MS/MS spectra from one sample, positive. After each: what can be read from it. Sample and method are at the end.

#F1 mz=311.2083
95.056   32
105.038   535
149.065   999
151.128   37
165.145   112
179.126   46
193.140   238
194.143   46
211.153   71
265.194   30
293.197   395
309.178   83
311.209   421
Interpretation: Composition C15H27N4O3+; not identified further. This ion alone may not settle the call. It comes off at 195 s.

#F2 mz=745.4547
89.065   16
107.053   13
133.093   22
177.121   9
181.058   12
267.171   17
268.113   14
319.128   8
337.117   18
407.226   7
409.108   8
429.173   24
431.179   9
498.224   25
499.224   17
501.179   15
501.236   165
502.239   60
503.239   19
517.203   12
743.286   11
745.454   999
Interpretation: Peaks explained: 499.224 C36H29F2+, 498.224 C28H26F2N7+, 429.173 C30H22FN2+, 267.171 C12H20FN6+, 181.058 C9H7F2N2+, 177.121 C8H15F2N2+. Best formula C45H54F2N8 as [M+H]+; not identified further. It comes off at 218 s.

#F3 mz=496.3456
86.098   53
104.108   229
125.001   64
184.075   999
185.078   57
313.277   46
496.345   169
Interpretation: Main product ions: 125.001 C2H6O4P+, 104.108 C5H14NO+. Composition C24H51NO7P+; not identified further. Class: Glycerophospholipids. It comes off at 391 s.

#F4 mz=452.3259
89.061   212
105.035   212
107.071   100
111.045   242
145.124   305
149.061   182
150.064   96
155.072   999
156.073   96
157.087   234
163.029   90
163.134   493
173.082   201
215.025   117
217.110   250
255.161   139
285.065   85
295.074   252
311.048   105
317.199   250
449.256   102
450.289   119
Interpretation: Main product ions: 163.134 C8H19O3+, 155.072 C8H11O3+. Composition C22H46NO8+; not identified further. It comes off at 401 s.

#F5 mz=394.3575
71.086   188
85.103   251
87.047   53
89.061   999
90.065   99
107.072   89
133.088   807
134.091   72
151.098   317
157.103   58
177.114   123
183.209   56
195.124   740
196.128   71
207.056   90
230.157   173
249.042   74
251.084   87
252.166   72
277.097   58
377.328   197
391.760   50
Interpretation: Fragment formulas: 195.124 C8H19O5+, 151.098 C6H15O4+. Likely formula C21H44O5 ([M+NH4]+, ion C21H48NO5+). Class: Organooxygen compounds. It comes off at 453 s.
Chance of each structure for C21H44O5 [M+NH4]+: 2-[2-[2-(2-tridecoxyethoxy)ethoxy]ethoxy]ethanol, CCCCCCCCCCCCCOCCOCCOCCOCCO, p=13%; 2-[2-[2-(2-tridecan-7-yloxyethoxy)ethoxy]ethoxy]ethanol, CCCCCCC(CCCCCC)OCCOCCOCCOCCO, p=6%; CCCCCCCCCCCC(C)OCCOCCOCCOCCO (in silico), p=4%; something else, p=77%

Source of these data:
Species: Homo sapiens
Mass spectrometer: maXis
Preparation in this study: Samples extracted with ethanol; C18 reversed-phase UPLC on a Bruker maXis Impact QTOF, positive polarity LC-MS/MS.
Material: oral cavity swab
Method: C18 RP-UPLC maXis Impact positive mode
Clinical group: healthy late preterm infant
